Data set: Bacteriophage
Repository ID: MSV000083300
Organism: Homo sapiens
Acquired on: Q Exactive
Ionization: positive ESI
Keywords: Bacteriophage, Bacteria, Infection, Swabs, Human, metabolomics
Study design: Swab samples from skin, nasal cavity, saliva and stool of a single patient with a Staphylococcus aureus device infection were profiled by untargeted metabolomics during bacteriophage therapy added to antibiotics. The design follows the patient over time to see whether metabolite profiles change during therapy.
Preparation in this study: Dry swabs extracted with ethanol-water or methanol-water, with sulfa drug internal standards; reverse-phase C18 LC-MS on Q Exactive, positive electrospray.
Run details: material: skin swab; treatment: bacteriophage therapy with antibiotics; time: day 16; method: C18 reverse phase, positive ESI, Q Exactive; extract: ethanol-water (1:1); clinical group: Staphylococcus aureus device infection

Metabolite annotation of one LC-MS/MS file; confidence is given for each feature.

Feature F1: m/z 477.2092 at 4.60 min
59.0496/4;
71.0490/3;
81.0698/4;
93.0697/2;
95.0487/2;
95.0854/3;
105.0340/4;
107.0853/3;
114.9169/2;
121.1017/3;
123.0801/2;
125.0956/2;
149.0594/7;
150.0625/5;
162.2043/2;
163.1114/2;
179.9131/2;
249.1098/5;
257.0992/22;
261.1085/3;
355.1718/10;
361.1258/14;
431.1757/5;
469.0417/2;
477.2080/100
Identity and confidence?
Assigned ions: 361.1258 C17H22NaO7+, 257.0992 C10H18NaO6+. Likely formula C23H34O9 ([M+Na]+, ion C23H34NaO9+). Likely class: Benzene and substituted derivatives.

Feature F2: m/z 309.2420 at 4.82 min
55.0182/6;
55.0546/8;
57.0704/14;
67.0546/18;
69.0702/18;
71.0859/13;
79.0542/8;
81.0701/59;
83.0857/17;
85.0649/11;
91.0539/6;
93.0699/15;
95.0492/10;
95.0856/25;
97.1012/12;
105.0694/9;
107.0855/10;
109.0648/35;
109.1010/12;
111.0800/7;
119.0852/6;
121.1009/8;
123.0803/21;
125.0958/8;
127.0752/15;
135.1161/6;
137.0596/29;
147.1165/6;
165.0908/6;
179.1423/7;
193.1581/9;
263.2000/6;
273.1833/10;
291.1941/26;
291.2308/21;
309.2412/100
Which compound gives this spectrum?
Fragments: 109.0648 C7H9O+, 81.0701 C6H9+. The ion is C19H33O3+.
Possible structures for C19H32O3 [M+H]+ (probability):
- 7-(5-hexyl-3,4-dimethylfuran-2-yl)heptanoic acid, CCCCCCc1oc(CCCCCCC(=O)O)c(C)c1C (23%)
- 8-(3,4-dimethyl-5-pentylfuran-2-yl)octanoic acid, CCCCCc1oc(CCCCCCCC(=O)O)c(C)c1C (3%)
- something else (74%)

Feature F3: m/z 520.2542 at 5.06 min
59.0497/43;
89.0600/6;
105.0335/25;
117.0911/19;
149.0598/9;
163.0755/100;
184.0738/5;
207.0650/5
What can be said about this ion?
Likely formula C27H34O9 ([M+NH4]+, ion C27H38NO9+). Likely class: Benzene and substituted derivatives.

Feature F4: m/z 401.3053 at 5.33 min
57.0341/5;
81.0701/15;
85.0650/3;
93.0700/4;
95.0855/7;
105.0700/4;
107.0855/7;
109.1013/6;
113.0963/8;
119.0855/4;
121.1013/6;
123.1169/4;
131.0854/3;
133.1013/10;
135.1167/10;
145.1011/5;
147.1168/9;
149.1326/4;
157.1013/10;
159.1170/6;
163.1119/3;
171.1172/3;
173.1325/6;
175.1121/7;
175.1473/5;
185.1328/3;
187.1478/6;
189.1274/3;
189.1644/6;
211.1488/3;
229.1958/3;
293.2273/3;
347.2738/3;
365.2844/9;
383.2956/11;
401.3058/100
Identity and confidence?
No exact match. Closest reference: 9-acetyl-17-hydroxy-10,14-dimethyl-20-oxahexacyclo[11.9.0.0<2,10>.0<4,9>.0<14, 19>.0<19,21>]docosane, CC(=O)C12CCCCC1CC1C3CC4OC45CC(O)CCC5(C)C3CCC12C ([M+H]+ 387.2894), shifted by +14.0157 (+CH2). Ion C26H41O3+, neutral C26H40O3. The link is tentative.

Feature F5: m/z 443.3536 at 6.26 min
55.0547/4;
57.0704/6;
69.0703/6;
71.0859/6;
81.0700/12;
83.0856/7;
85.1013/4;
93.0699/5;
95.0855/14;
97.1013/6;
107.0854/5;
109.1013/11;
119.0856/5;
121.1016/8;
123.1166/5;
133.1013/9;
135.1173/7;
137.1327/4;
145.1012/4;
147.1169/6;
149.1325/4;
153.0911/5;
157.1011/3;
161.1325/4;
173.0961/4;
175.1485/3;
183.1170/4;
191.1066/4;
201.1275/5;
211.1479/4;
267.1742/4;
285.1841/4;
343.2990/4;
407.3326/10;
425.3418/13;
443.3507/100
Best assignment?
Fragments: 425.3418 C29H45O2+, 95.0855 C7H11+, 81.0700 C6H9+. Level 3: related to the [M+H-H2O]+ ion of cholestan-6-oxo-3,5-diol (LMST01010126), CC(C)CCCC(C)C1CCC2C3CC(=O)C4(O)CC(O)CCC4(C)C3CCC12C, with +C2H2O (+42.0106 Da). That gives C29H47O3+. Treat the relationship as a lead only.

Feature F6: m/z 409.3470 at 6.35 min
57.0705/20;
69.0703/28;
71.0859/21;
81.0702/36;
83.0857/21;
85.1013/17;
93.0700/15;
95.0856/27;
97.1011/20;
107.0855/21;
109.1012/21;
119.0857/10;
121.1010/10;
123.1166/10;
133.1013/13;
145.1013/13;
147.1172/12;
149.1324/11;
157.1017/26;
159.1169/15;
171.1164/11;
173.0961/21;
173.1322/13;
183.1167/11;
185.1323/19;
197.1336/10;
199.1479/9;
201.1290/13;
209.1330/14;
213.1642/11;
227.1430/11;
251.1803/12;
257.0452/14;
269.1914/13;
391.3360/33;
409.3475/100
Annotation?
The ion is C29H45O+. May be an in-source fragment.

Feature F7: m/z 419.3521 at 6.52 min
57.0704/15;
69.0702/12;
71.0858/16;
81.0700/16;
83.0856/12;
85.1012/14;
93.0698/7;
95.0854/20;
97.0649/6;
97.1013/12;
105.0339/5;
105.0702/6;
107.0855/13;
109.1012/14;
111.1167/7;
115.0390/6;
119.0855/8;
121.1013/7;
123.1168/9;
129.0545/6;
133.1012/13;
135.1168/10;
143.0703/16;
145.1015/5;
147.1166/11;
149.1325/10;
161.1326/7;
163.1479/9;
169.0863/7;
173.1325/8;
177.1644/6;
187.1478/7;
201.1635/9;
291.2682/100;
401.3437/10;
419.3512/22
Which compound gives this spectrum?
The ion is C27H47O3+.

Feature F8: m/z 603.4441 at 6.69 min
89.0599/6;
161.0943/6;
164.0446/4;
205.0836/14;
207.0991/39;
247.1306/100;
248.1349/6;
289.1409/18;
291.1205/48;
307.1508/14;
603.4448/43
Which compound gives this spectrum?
Likely formula C31H64O9 ([M+Na]+, ion C31H64NaO9+). Likely class: Organooxygen compounds. Another ion of the same compound would help confirm this.

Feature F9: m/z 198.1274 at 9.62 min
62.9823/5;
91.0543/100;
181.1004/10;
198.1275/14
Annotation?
The ion is C14H16N+. Likely class: Benzene and substituted derivatives.

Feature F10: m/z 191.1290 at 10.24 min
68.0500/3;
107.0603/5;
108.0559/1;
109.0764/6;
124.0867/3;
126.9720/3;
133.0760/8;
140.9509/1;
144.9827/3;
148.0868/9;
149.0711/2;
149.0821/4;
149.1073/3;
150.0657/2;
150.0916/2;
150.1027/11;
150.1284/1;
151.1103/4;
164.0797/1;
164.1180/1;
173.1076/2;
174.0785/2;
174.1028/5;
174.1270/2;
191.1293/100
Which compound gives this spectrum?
The ion is C10H15N4+.
